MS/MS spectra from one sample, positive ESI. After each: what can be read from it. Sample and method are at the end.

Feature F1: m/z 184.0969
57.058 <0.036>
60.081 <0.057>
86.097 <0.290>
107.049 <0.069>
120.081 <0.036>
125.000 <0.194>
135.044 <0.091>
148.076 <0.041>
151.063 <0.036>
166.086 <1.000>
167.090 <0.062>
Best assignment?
Main product ions: 166.086 C9H12NO2+, 135.044 C8H7O2+. Level 3: C9H13NO3 | [M+H]+ | Epinephrine or isomer | CNCC(O)c1ccc(O)c(O)c1. Belongs to Benzenoids / Phenols. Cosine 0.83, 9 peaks. RT = 0.4 min

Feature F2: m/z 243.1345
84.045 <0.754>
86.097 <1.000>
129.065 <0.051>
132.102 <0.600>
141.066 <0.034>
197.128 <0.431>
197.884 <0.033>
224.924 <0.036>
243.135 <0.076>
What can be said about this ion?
Peaks explained: 86.097 C5H12N+, 84.045 C4H6NO+. Ion formula C11H19N2O4+; adduct and structure open. Likely class: Carboxylic acids and derivatives. RT = 0.6 min

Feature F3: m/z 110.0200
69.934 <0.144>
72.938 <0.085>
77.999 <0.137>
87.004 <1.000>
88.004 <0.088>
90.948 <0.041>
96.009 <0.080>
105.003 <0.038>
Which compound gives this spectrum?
No confident match or formula. RT = 0.7 min

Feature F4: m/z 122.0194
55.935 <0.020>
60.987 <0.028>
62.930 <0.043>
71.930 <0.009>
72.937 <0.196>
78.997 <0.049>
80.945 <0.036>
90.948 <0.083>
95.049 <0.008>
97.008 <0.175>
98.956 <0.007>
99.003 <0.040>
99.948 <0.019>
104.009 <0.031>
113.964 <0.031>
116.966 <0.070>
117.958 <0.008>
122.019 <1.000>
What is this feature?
Unassigned. RT = 0.9 min

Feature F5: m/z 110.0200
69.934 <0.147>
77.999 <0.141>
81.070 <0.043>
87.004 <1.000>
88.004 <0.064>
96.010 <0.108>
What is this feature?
No confident match or formula. RT = 1.8 min

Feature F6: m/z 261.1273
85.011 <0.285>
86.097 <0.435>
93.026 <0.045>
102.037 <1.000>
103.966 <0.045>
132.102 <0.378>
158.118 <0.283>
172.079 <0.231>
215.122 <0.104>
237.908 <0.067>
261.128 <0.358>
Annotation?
Fragments: 172.079 C8H14NOS+, 158.118 C8H16NO2+, 132.102 C6H14NO2+, 102.037 C4H8NS+, 86.097 C5H12N+, 85.011 C4H5S+. Likely formula C11H20N2O3S ([M+H]+, ion C11H21N2O3S+). Likely class: Carboxylic acids and derivatives. RT = 2.4 min

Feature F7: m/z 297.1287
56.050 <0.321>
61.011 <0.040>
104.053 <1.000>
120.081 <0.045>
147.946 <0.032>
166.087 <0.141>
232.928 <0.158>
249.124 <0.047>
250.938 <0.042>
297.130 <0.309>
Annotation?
Main product ions: 104.053 C4H10NS+, 56.050 C3H6N+. H-Met-Phe-OH, CSCCC(N)C(=O)NC(Cc1ccccc1)C(=O)O or a close isomer (C14H20N2O3S, [M+H]+). Likely class: Carboxylic acids and derivatives. RT = 2.5 min.
Ranked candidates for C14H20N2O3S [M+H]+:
- H-Met-Phe-OH, CSCCC(N)C(=O)NC(Cc1ccccc1)C(=O)O (0.97)
- none of these (0.03)

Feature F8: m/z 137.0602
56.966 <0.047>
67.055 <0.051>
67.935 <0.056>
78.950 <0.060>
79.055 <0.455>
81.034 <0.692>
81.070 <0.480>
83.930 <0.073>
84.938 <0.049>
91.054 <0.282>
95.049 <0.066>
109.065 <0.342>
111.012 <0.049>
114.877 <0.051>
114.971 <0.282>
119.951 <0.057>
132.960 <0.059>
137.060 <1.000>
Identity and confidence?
Peaks explained: 81.070 C6H9+, 81.034 C5H5O+. Ion formula C8H9O2+; adduct and structure open. RT = 2.6 min.
Ranked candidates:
- alpha-Methyl-2-furanacrolein, CC(C=O)=Cc1ccco1 as [M+H]+ (0.12)
- Furfuryl propionate, CCC(=O)OCc1ccco1 as [M+H-H2O]+ (0.04)
- 3-(3-Furanyl)-2-methyl-2-propenal, CC(C=O)=Cc1ccoc1 as [M+H]+ (0.03)
- none of these (0.81)

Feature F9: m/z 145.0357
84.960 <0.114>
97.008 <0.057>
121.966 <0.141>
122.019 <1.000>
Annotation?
No annotation. RT = 2.7 min

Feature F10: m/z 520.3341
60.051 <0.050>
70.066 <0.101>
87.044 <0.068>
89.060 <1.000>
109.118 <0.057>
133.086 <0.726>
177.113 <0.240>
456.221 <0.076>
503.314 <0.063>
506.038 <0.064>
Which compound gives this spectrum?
Main product ions: 177.113 C8H17O4+, 133.086 C6H13O3+, 89.060 C4H9O2+, 87.044 C4H7O2+. Ion formula C22H50NO12+; adduct and structure open. Likely class: Organooxygen compounds. RT = 2.9 min

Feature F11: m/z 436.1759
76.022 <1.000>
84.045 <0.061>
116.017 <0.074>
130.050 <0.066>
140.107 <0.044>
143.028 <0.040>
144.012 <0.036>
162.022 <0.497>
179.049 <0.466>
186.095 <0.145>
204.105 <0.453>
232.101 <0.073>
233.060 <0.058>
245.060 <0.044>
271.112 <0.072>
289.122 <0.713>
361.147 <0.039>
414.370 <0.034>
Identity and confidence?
Fragments: 289.122 C12H21N2O4S+, 204.105 C9H18NO2S+, 162.022 C5H8NO3S+, 76.022 C2H6NS+. Likely formula C17H29N3O8S ([M+H]+, ion C17H30N3O8S+). Likely class: Carboxylic acids and derivatives. RT = 2.9 min.
Ranked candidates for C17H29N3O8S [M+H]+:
- CCCC(O)C(CC=O)SCC(NC(=O)CCC(N)C(=O)O)C(=O)NCC(=O)O (0.30)
- CCCCCC(O)C(=O)NC(CCC(=O)NC(CS)C(=O)NCC(=O)O)C(=O)O (in silico) (0.03)
- none of these (0.67)

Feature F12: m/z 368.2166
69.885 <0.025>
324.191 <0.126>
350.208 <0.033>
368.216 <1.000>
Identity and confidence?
Likely formula C16H31N3O5 ([M+Na]+, ion C16H31N3NaO5+). Likely class: Polypeptides. This ion alone may not settle the call. RT = 3.0 min

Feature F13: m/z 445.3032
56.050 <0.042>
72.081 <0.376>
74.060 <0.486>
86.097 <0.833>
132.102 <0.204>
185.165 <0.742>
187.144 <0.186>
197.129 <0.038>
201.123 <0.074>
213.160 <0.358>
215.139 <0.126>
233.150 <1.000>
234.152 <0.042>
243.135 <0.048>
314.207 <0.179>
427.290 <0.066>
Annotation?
Assigned ions: 233.150 C10H21N2O4+, 213.160 C11H21N2O2+, 185.165 C10H21N2O+, 86.097 C5H12N+, 74.060 C3H8NO+, 72.081 C4H10N+. Likely formula C21H40N4O6 ([M+H]+, ion C21H41N4O6+). RT = 3.0 min

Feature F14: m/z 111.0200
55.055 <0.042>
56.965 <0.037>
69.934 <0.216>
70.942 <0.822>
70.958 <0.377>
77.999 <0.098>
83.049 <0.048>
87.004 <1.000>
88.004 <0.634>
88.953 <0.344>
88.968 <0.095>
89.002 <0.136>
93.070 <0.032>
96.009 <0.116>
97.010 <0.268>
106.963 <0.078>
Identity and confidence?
Unknown. RT = 3.4 min

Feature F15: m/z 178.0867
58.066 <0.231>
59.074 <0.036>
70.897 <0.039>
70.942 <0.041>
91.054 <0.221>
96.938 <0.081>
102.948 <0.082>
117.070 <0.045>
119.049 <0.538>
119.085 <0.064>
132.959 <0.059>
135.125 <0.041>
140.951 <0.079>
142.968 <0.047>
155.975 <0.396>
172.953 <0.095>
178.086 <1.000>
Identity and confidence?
Fragments: 119.049 C8H7O+, 91.054 C7H7+, 58.066 C3H8N+. Ion formula C10H12NO2+; adduct and structure open. RT = 3.8 min.
Ranked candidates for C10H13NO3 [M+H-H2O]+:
- N-Acetyldopamine, CC(=O)NCCc1ccc(O)c(O)c1 (0.30)
- none of these (0.70)

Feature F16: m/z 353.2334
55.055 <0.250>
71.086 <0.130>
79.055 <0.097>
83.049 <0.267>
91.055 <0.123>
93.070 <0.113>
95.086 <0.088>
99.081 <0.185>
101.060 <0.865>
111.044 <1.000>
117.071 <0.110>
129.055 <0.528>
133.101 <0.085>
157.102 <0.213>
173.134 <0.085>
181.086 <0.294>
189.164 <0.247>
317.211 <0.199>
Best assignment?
Assigned ions: 181.086 C10H13O3+, 129.055 C6H9O3+, 111.044 C6H7O2+, 101.060 C5H9O2+. Ion formula C20H33O5+; adduct and structure open. RT = 3.9 min

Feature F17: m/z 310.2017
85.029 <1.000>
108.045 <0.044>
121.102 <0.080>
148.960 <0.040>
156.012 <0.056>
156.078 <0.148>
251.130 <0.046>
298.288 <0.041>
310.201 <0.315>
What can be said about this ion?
Fragment formulas: 121.102 C9H13+, 108.045 C6H6NO+, 85.029 C4H5O2+. Ion formula C17H28NO4+; adduct and structure open. Likely class: Fatty Acyls. RT = 3.9 min

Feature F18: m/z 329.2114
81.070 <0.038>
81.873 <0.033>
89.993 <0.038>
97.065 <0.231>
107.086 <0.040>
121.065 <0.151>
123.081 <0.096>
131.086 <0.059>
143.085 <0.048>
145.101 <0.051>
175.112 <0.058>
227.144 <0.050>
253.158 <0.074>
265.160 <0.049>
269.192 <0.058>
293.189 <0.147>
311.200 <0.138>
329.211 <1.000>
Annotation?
Main product ions: 311.200 C21H27O2+, 293.189 C21H25O+, 131.086 C10H11+, 123.081 C8H11O+, 121.065 C8H9O+, 97.065 C6H9O+. Ion formula C21H29O3+; adduct and structure open. RT = 4.3 min

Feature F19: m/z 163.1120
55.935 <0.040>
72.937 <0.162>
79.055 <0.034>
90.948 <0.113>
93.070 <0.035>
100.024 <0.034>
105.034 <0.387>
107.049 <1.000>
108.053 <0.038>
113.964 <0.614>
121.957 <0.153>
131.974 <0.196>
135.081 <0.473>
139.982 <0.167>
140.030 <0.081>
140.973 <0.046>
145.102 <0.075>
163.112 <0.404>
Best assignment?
Assigned ions: 145.102 C11H13+, 135.081 C9H11O+, 107.049 C7H7O+, 105.034 C7H5O+. Ion formula C11H15O+; adduct and structure open. RT = 4.4 min

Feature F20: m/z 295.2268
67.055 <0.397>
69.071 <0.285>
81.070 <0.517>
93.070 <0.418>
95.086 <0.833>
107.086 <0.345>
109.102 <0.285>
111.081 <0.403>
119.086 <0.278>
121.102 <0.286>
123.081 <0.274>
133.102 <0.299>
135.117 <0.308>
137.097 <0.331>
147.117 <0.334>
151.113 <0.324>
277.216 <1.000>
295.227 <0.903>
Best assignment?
Fragments: 277.216 C18H29O2+, 111.081 C7H11O+, 95.086 C7H11+, 93.070 C7H9+, 81.070 C6H9+, 67.055 C5H7+. Ion formula C18H31O3+; adduct and structure open. RT = 4.4 min

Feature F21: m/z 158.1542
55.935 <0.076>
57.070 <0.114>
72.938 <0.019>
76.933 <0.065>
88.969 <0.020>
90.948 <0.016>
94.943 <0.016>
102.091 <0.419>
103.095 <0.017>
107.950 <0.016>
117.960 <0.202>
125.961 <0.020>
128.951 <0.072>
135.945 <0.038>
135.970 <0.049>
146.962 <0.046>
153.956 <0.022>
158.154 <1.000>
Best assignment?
Assigned ions: 102.091 C5H12NO+, 57.070 C4H9+. Likely formula C9H19NO ([M+H]+, ion C9H20NO+). RT = 4.6 min

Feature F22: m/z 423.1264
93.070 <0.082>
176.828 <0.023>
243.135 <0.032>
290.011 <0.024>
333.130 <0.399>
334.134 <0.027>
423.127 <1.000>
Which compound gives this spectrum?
Main product ions: 333.130 C16H22NaO6+, 243.135 C14H20NaO2+, 93.070 C7H9+. Likely formula C18H24O10 ([M+Na]+, ion C18H24NaO10+). Likely class: Carboxylic acids and derivatives. RT = 4.7 min

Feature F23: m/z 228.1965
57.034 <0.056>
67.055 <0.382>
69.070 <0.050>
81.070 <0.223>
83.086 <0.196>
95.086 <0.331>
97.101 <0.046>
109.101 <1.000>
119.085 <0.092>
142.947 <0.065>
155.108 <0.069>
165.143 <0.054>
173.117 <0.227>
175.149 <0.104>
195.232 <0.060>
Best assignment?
Ion formula C13H26NO2+; adduct and structure open. RT = 4.7 min

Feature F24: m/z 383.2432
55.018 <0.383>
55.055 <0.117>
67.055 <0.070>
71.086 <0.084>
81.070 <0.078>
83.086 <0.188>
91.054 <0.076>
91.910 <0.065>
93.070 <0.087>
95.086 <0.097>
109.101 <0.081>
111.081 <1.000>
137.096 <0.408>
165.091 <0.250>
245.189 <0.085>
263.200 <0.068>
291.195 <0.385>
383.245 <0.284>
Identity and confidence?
Peaks explained: 291.195 C18H27O3+, 137.096 C9H13O+, 111.081 C7H11O+. Ion formula C21H35O6+; adduct and structure open. RT = 4.8 min

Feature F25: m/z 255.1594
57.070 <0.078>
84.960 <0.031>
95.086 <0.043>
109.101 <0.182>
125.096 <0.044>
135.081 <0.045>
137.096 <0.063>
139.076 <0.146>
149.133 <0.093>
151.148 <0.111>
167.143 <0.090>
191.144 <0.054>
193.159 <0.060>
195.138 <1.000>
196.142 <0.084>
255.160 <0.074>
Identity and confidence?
Likely formula C14H22O4 ([M+H]+, ion C14H23O4+). RT = 4.8 min

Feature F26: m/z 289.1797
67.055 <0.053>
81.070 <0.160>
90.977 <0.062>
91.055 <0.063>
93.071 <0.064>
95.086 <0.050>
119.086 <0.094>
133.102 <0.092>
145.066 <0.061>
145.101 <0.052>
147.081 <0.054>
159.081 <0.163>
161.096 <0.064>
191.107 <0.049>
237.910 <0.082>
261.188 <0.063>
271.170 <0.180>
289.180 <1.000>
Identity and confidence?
Fragments: 271.170 C18H23O2+, 159.081 C11H11O+, 81.070 C6H9+. Ion formula C18H25O3+; adduct and structure open. RT = 4.9 min

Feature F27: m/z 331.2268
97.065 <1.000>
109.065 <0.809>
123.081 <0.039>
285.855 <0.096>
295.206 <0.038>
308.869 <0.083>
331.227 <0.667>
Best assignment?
Peaks explained: 295.206 C21H27O+, 123.081 C8H11O+, 109.065 C7H9O+, 97.065 C6H9O+. Level 2: 21-hydroxyprogesterone64-85-7 | C21H30O3 | [M+H]+ | CC12CCC(=O)C=C1CCC1C2CCC2(C)C(C(=O)CO)CCC12. Compound class: Lipids and lipid-like molecules / Steroids and steroid derivatives. RT = 5.0 min

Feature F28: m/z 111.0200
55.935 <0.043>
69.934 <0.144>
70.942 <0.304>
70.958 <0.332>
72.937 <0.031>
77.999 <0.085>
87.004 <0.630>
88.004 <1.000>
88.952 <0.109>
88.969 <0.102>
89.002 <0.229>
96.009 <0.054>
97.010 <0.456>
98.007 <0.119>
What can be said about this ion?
Unknown. RT = 5.0 min

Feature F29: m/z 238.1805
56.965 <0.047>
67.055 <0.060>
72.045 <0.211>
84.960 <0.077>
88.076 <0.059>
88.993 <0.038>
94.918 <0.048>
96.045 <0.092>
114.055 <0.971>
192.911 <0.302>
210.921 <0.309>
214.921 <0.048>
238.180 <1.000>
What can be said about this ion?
Ion formula C14H24NO2+; adduct and structure open. RT = 5.0 min

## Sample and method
Organism or sample type: Mus musculus
Mass spectrometer: Q Exactive
Study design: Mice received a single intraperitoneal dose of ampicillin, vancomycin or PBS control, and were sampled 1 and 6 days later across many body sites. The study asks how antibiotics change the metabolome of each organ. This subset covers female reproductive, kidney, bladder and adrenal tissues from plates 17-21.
This injection: sex: female; method: C18 reverse phase, positive ESI, Q Exactive; extract: methanol-water (1:1); material: adrenal gland
Data set: ABX 3D Mouse Plates 17-21
